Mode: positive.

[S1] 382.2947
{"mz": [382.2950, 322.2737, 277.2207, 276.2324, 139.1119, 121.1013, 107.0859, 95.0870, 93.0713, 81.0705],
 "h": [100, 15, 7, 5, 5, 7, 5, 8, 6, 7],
 "assignment": ["C22H40NO4+ (precursor)", "C20H36NO2+ (loss of C2H4O2)", "", "C18H30NO+", "C9H15O+", "C9H13+", "C8H11+", "", "", "C6H9+"]}
ID: Ion formula C22H40NO4+; adduct and structure open. Another ion of the same compound would help confirm this. Observed at 5.6 min.

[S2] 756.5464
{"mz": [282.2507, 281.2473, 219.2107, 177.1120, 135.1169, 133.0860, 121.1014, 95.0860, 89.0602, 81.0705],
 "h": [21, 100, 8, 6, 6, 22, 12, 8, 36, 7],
 "assignment": ["", "C18H33O2+", "C16H27+", "C8H17O4+", "C10H15+", "C6H13O3+", "C9H13+", "C7H11+", "C4H9O2+", "C6H9+"]}
ID: C38H78NO13+; most likely C38H74O13 as [M+NH4]+. No structure assigned. Observed at 5.7 min.
Candidates for C38H74O13 [M+NH4]+, with the chance of each: CCCCCCC=CCCCCCCCC(=O)OCCOCCOCCOCCOCCOCCOCCOCCOCCOCCOCCO (in silico): 0.10; CCCCCCC(O)CC=CCCCCCCCC(=O)OCCOCCOCCOCCOCCOCCOCCOCCOCCOCCO (in silico): 0.03; not listed: 0.87

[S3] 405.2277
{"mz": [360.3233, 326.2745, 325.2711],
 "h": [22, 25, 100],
 "assignment": ["", "", "C18H38NaO3+ (loss of SO3)"]}
ID: C18H38NaO6S+; most likely C18H38O6S as [M+Na]+. No structure assigned. Likely class: Organic sulfuric acids and derivatives. Observed at 5.9 min.
Candidates for C18H38O6S [M+Na]+, with the chance of each: 2-(2-tetradecoxyethoxy)ethyl hydrogen sulfate, CCCCCCCCCCCCCCOCCOCCOS(=O)(=O)O: 0.43; not listed: 0.57

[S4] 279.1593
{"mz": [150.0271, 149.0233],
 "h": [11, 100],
 "assignment": ["", "C8H5O3+"]}
ID: Level 2: Dibutyl phthalate | C16H22O4 | [M+H]+ | CCCCOC(=O)c1ccccc1C(=O)OCCCC No standard was run, so an isomer is possible. Compound class: Benzenoids / Benzene and substituted derivatives. Observed at 6.4 min.

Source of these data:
Listed for the study as a whole: Homo sapiens, environmental samples
MS platform: Orbitrap (Q-Exactive)
Study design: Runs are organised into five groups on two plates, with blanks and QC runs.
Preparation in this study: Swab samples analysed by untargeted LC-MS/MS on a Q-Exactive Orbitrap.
This injection: material: swab
MassIVE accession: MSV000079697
